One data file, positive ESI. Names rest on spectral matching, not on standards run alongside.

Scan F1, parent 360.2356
abundant (>40%): 102.054 [C4H8NO2+] 360.236 [C18H34NO6+ (precursor)]
less abundant (10-40%): 120.065 [C4H10NO3+] 342.226 [C18H32NO5+ (loss of H2O)]
low abundance (<10%): 81.070 [C6H9+] 93.069 [C7H9+] 95.085 [C7H11+] 105.069 [C8H9+] 107.085 [C8H11+] 119.085 [C9H11+] 121.100 [C9H13+] 133.100 [C10H13+] 135.080 [C9H11O+] 145.100 [C11H13+] 146.072 147.116 [C11H15+] 149.095 [C10H13O+] 159.116 [C12H15+] 161.095 [C11H13O+ (loss of C7H21NO5)] 199.147 [C15H19+ (loss of C3H15NO6)] 205.133 206.136
Interpretation: C18H34NO6+ fits the precursor and fragments; [M+H]+ of C18H33NO6. Structure not assigned. It comes off at 279 s.

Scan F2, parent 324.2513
abundant (>40%): 292.225 [C18H30NO2+ (loss of CH4O)] 324.251 [C19H34NO3+ (precursor)]
less abundant (10-40%): 264.231 [C17H30NO+ (loss of C2H4O2)] 274.215 [C18H28NO+ (loss of CH6O2)]
low abundance (<10%): 128.106 [C7H14NO+ (loss of C12H20O2)] 246.220 [C17H28N+ (loss of C2H6O3)] 306.134
Interpretation: Ion C19H34NO3+, likely [M+H]+ of C19H33NO3; structure open. Confidence 0.72. It comes off at 280 s.

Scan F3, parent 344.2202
abundant (>40%): 300.230 [C20H30NO+ (loss of CO2)] 344.220 [C21H30NO3+ (precursor)]
less abundant (10-40%): 177.150 [C12H19N+•] 202.158 [C14H20N+ (loss of C7H10O3)]
low abundance (<10%): 137.095 [C9H13O+] 162.127 [C11H16N+ (loss of C10H14O3)] 164.142 [C11H18N+ (loss of C10H12O3)] 176.142 [C12H18N+ (loss of C9H12O3)] 214.158 [C15H20N+ (loss of C6H10O3)] 229.181 256.205 [C18H26N+ (loss of C3H4O3)] 282.220 [C20H28N+ (loss of CH2O3)]
Interpretation: Ion C21H30NO3+, likely [M+H]+ of C21H29NO3; structure open. Likely class: Pyridines and derivatives. Confidence 0.71. It comes off at 284 s.
Chance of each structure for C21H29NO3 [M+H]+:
  CCc1cc(CCC2(C3CCCC3)CC(=O)CC(=O)O2)cc(CC)n1, p=0.30
  something else, p=0.70

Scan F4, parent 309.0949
abundant (>40%): 277.069 [C14H13O6+ (loss of CH4O)]
less abundant (10-40%): 149.059 [C9H9O2+ (loss of C6H8O5)] 217.048 [C12H9O4+ (loss of C3H8O3)] 235.059 [C12H11O5+ (loss of C3H6O2)] 259.059 [C14H11O5+ (loss of CH6O2)] 291.084 [C15H15O6+ (loss of H2O)] 309.095 [C15H17O7+ (precursor)]
low abundance (<10%): 175.038 [C10H7O3+ (loss of C5H10O4)] 189.054 [C11H9O3+ (loss of C4H8O4)] 223.059 [C11H11O5+ (loss of C4H6O2)] 231.064 [C13H11O4+ (loss of C2H6O3)] 245.115 249.074 [C13H13O5+ (loss of C2H4O2)] 291.122
Interpretation: Composition C15H17O7+; not identified further. Confidence 1.00. It comes off at 284 s.

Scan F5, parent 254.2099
abundant (>40%): 101.059 [C5H9O2+ (loss of C10H19N)] 118.086 [C5H12NO2+ (loss of C10H16)] 186.148 [C10H20NO2+ (loss of C5H8)] 254.210 [C15H28NO2+ (precursor)]
less abundant (10-40%): 130.086 [C6H12NO2+ (loss of C9H16)] 184.132 [C10H18NO2+ (loss of C5H10)]
low abundance (<10%): 116.070 [C5H10NO2+ (loss of C10H18)]
Interpretation: Composition C15H28NO2+; not identified further. Confidence 1.00. It comes off at 285 s.

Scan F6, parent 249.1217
abundant (>40%): 190.085 [C11H12NO2+ (loss of C2H5NO)] 204.101 [C12H14NO2+ (loss of CH3NO)]
less abundant (10-40%): 232.095 [C13H14NO3+ (loss of NH3)] 249.121 [C13H17N2O3+ (precursor)]
Interpretation: Ion C13H17N2O3+, likely [M+H]+ of C13H16N2O3; structure open. Confidence 0.93. It comes off at 285 s.
Chance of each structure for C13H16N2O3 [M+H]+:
  2-(5-methoxy-1,3-dimethyl-2-oxoindol-3-yl)acetamide, COc1ccc2c(c1)C(C)(CC(N)=O)C(=O)N2C, p=0.30
  something else, p=0.70

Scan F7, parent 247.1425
abundant (>40%): 202.121 [C13H16NO+ (loss of CH3NO)] 247.143 [C14H19N2O2+ (precursor)]
less abundant (10-40%): 174.090 [C11H12NO+ (loss of C3H7NO)] 174.126 [C12H16N+ (loss of C2H3NO2)] 230.116 [C14H16NO2+ (loss of NH3)]
low abundance (<10%): 176.106 [C11H14NO+ (loss of C3H5NO)] 200.093 212.106 [C14H14NO+ (loss of H2O + NH3)] 229.135
Interpretation: Composition C14H19N2O2+; not identified further. Confidence 1.00. It comes off at 287 s.

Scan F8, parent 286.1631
abundant (>40%): 147.080 [C10H11O+ (loss of C4H13NO4)] 165.090 [C10H13O2+ (loss of C4H11NO3)] 211.095 [C11H15O4+ (loss of C3H9NO)]
less abundant (10-40%): 193.085 [C11H13O3+ (loss of C3H11NO2)] 209.080 [C11H13O4+ (loss of C3H11NO)] 225.110 [C12H17O4+ (loss of C2H7NO)] 237.074 251.126 [C14H19O4+ (loss of H2O + NH3)] 286.159
low abundance (<10%): 81.070 [C6H9+] 119.085 [C9H11+ (loss of C5H13NO5)] 121.064 [C8H9O+ (loss of C6H15NO4)] 123.079 [C8H11O+ (loss of C6H13NO4)] 175.074 [C11H11O2+ (loss of C3H13NO3)] 177.053 187.110 [C13H15O+ (loss of CH9NO4)] 215.105 [C14H15O2+ (loss of H9NO3)] 223.095 [C12H15O4+ (loss of C2H9NO)] 233.116 [C14H17O3+ (loss of 2 H2O + NH3)] 254.137 [C13H20NO4+ (loss of CH4O)] 269.101 269.136 [C14H21O5+ (loss of NH3)]
Interpretation: Composition C14H24NO5+; not identified further. Confidence 1.00. It comes off at 287 s.

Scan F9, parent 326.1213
abundant (>40%): 196.096 [C10H14NO3+ (loss of C5H6O4)] 222.075 [C11H12NO4+ (loss of C4H8O3)]
less abundant (10-40%): 112.111 [C7H14N+] 117.054 [C5H9O3+] 164.070 [C9H10NO2+ (loss of C6H10O5)] 178.085 [C10H12NO2+ (loss of C5H8O5)] 208.059 [C10H10NO4+ (loss of C5H10O3)] 308.150 326.124 [C15H20NO7+ (precursor)]
low abundance (<10%): 103.038 [C4H7O3+] 122.059 [C7H8NO+] 136.075 [C8H10NO+ (loss of C7H10O6)] 248.092 248.128 262.108 280.117 [C14H18NO5+ (loss of CH2O2)] 291.121 294.096 [C14H16NO6+ (loss of CH4O)] 294.133 308.113 308.221 309.132
Interpretation: Ion C15H20NO7+, likely [M+H]+ of C15H19NO7; structure open. Confidence 0.85. It comes off at 287 s.

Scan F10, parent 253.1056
abundant (>40%): 105.069 [C8H9+ (loss of C5H8O5)] 119.085 [C9H11+ (loss of C4H6O5)] 139.038 [C7H7O3+ (loss of C6H10O2)] 147.079 [C10H11O+ (loss of C3H6O4)] 151.075 [C9H11O2+ (loss of C4H6O3)] 175.074 [C11H11O2+ (loss of C2H6O3)] 175.111 [C12H15O+ (loss of CH2O4)] 193.084 [C11H13O3+ (loss of C2H4O2)] 207.099 [C12H15O3+ (loss of CH2O2)] 217.121 221.079 [C12H13O4+ (loss of CH4O)] 221.115 235.131 253.104 [C13H17O5+ (precursor)]
less abundant (10-40%): 109.064 [C7H9O+ (loss of C6H8O4)] 133.100 [C10H13+ (loss of C3H4O5)] 161.095 [C11H13O+ (loss of C2H4O4)] 165.090 [C10H13O2+ (loss of C3H4O3)] 179.069 [C10H11O3+ (loss of C3H6O2)] 189.090 [C12H13O2+ (loss of CH2O2 + H2O)] 189.126 235.094 [C13H15O4+ (loss of H2O)]
Interpretation: Composition C13H17O5+; not identified further. Confidence 0.99. It comes off at 288 s.

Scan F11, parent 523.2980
abundant (>40%): 523.299 [C27H43N2O8+ (precursor)]
less abundant (10-40%): 423.283 [C23H39N2O5+ (loss of C4H4O3)] 473.262 [C26H37N2O6+ (loss of CH6O2)]
low abundance (<10%): 88.039 [C3H6NO2+] 93.069 [C7H9+] 94.065 [C6H8N+] 96.080 [C6H10N+] 107.085 [C8H11+] 114.091 [C6H12NO+] 119.085 [C9H11+] 133.100 [C10H13+] 150.127 [C10H16N+] 168.137 [C10H18NO+] 178.122 [C11H16NO+] 196.132 [C11H18NO2+] 327.241 [C21H31N2O+ (loss of C6H12O7)] 336.252 [C20H34NO3+ (loss of C7H9NO5)] 387.265 405.273 [C23H37N2O4+ (loss of C4H6O4)] 406.257 [C23H36NO5+ (loss of C4H7NO3)] 491.272 [C26H39N2O7+ (loss of CH4O)] 505.287 [C27H41N2O7+ (loss of H2O)]
Interpretation: Tentative composition C27H43N2O8+. Confidence 0.82. It comes off at 290 s.

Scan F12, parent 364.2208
abundant (>40%): 120.080 [C8H10N+] 146.117 [C7H16NO2+]
less abundant (10-40%): 86.096 [C5H12N+] 191.117 [C11H15N2O+ (loss of C8H15NO3)] 217.154 [C10H21N2O3+ (loss of C9H9NO)] 219.112 [C12H15N2O2+ (loss of C7H15NO2)] 287.137 [C16H19N2O3+ (loss of C3H11NO)]
low abundance (<10%): 109.064 [C7H9O+] 318.136 346.131 346.169
Interpretation: Ion C19H30N3O4+, likely [M+H]+ of C19H29N3O4; structure open. Likely class: Polypeptides. Confidence 0.95. It comes off at 291 s.
Chance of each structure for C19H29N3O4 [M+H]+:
  COC(=O)C(CC(C)C)NC(=O)C(Cc1ccccc1)NC(=O)C(C)N (in silico), p=0.14
  something else, p=0.86

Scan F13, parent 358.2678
abundant (>40%): 86.096 [C5H12N+] 146.117 [C7H16NO2+] 185.164 [C10H21N2O+ (loss of C8H15NO3)] 213.158 [C11H21N2O2+ (loss of C7H15NO2)]
low abundance (<10%): 215.165 245.184 [C12H25N2O3+ (loss of C6H11NO)] 323.110 323.148
Interpretation: Ion C18H36N3O4+, likely [M+H]+ of C18H35N3O4; structure open. Likely class: Polypeptides. Confidence 0.95. It comes off at 292 s.

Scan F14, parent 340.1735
abundant (>40%): 294.168 [C16H24NO4+ (loss of CH2O2)] 340.174 [C17H26NO6+ (precursor)]
less abundant (10-40%): 80.049 [C5H6N+] 95.085 [C7H11+] 103.075 [C5H11O2+] 133.100 [C10H13+] 152.069 [C8H10NO2+ (loss of C9H16O4)] 161.095 [C11H13O+ (loss of C6H13NO5)] 166.085 [C9H12NO2+ (loss of C8H14O4)] 175.111 [C12H15O+ (loss of C5H11NO5)] 202.121 [C13H16NO+ (loss of C4H10O5)] 203.106 [C13H15O2+ (loss of C4H11NO4)] 207.137 [C13H19O2+ (loss of C4H7NO4)] 234.147 [C14H20NO2+ (loss of C3H6O4)] 262.105 [C14H16NO4+ (loss of C3H10O2)] 262.142 [C15H20NO3+ (loss of C2H6O3)] 290.101 305.137 [C17H21O5+ (loss of H2O + NH3)] 308.112 308.149 322.129 323.147 [C17H23O6+ (loss of NH3)]
Interpretation: Composition C17H26NO6+; not identified further. Confidence 1.00. It comes off at 292 s.

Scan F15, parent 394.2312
abundant (>40%): 86.096 [C5H12N+] 120.080 [C8H10N+] 146.117 [C7H16NO2+] 176.106 [C11H14NO+] 221.127 [C12H17N2O2+ (loss of C8H15NO3)]
less abundant (10-40%): 186.091 [C12H12NO+] 187.143 [C9H19N2O2+] 197.127 [C10H17N2O2+ (loss of C10H15NO3)] 247.164 [C11H23N2O4+ (loss of C9H9NO)] 249.122 [C13H17N2O3+ (loss of C7H15NO2)] 376.139 377.159
low abundance (<10%): 85.064 [C5H9O+] 135.079 [C9H11O+] 229.121 [C15H17O2+ (loss of C5H15N3O3)] 229.153 [C11H21N2O3+ (loss of C9H11NO2)] 257.148 [C12H21N2O4+ (loss of C8H11NO)] 313.142 348.147 359.147 376.177 376.216
Interpretation: Ion C20H32N3O5+, likely [M+H]+ of C20H31N3O5; structure open. Likely class: Polypeptides. Confidence 0.96. It comes off at 293 s.
Chance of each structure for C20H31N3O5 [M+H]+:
  COC(=O)C(CC(C)C)NC(=O)C(NC(=O)C(N)Cc1ccccc1)C(C)O (in silico), p=0.09
  CCC(C)C(NC(=O)C(NC(=O)C(N)Cc1ccccc1)C(C)O)C(=O)OC (in silico), p=0.05
  something else, p=0.86

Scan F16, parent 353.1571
abundant (>40%): 289.142 [C17H21O4+ (loss of CH2O2 + H2O)] 335.148 [C18H23O6+ (loss of H2O)] 353.156 [C18H25O7+ (precursor)]
less abundant (10-40%): 151.075 [C9H11O2+] 157.100 [C12H13+ (loss of C6H12O7)] 159.079 [C11H11O+ (loss of C7H14O6)] 159.116 [C12H15+ (loss of C6H10O7)] 173.095 [C12H13O+ (loss of C6H12O6)] 187.110 [C13H15O+ (loss of C5H10O6)] 201.089 [C13H13O2+ (loss of C5H12O5)] 201.126 [C14H17O+ (loss of C4H8O6)] 215.106 [C14H15O2+ (loss of C4H10O5)] 217.120 229.121 [C15H17O2+ (loss of C3H8O5)] 243.101 243.137 [C16H19O2+ (loss of C2H6O5)] 261.111 [C15H17O4+ (loss of C3H8O3)] 271.131 [C17H19O3+ (loss of CH6O4)] 275.126 [C16H19O4+ (loss of C2H6O3)] 289.108 317.136 [C18H21O5+ (loss of 2 H2O)] 335.110
Interpretation: Ion C18H25O7+, likely [M+H]+ of C18H24O7; structure open. Confidence 0.92. It comes off at 298 s.

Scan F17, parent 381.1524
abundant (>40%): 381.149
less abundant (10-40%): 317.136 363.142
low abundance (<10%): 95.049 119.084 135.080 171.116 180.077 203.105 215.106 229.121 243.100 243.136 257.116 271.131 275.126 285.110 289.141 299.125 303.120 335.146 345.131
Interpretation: Not annotated. It comes off at 298 s.

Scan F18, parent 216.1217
abundant (>40%): 139.074 [C8H11O2+ (loss of C2H7NO2)] 185.080 [C9H13O4+ (loss of CH5N)]
less abundant (10-40%): 121.064 [C8H9O+ (loss of C2H9NO3)] 149.059 [C9H9O2+ (loss of CH9NO2)] 167.069 [C9H11O3+ (loss of CH7NO)] 199.095 [C10H15O4+ (loss of NH3)]
low abundance (<10%): 93.069 [C7H9+ (loss of C3H9NO4)] 111.080 [C7H11O+ (loss of C3H7NO3)] 123.080 [C8H11O+ (loss of C2H7NO3)]
Interpretation: Composition C10H18NO4+; not identified further. Confidence 1.00. It comes off at 299 s.

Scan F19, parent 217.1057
abundant (>40%): 143.069 [C7H11O3+ (loss of C3H6O2)]
less abundant (10-40%): 107.048 [C7H7O+ (loss of C3H10O4)] 111.043 [C6H7O2+ (loss of C4H10O3)] 135.043 [C8H7O2+ (loss of C2H10O3)]
low abundance (<10%): 79.054 [C6H7+ (loss of C4H10O5)] 83.049 [C5H7O+ (loss of C5H10O4)] 129.054 [C6H9O3+ (loss of C4H8O2)] 185.080 [C9H13O4+ (loss of CH4O)]
Interpretation: Ion C10H17O5+, likely [M+H]+ of C10H16O5; structure open. Confidence 0.96. It comes off at 301 s.
Chance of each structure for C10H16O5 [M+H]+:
  methyl 2-[5-(2-methoxy-2-oxoethyl)oxolan-2-yl]acetate, COC(=O)CC1CCC(CC(=O)OC)O1, p=0.27
  COC(=O)CCC1OC1CCC(=O)OC, p=0.04
  something else, p=0.69

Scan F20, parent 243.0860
abundant (>40%): 243.086 [C12H11N4O2+ (precursor)]
less abundant (10-40%): 172.085 [C10H10N3+ (loss of C2HNO2)] 216.075 [C11H10N3O2+ (loss of HCN)]
low abundance (<10%): 174.101 190.096 198.064 [C11H8N3O+ (loss of CH3NO)] 200.080 [C11H10N3O+ (loss of HNCO)] 218.091
Interpretation: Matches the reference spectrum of lumichrome. Formula C12H10N4O2, ion [M+H]+, structure Cc1cc2nc3nc(O)nc(O)c3nc2cc1C. Class: Organoheterocyclic compounds > Pteridines and derivatives. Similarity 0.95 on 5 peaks. It comes off at 302 s.

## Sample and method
Source given for the study: environmental samples
MS platform: Q Exactive
Extract: PPL solid-phase extraction
Bloom: 3
Material: seawater dissolved organic matter
Setting: BEAST 2018 mesocosm experiment
Dataset: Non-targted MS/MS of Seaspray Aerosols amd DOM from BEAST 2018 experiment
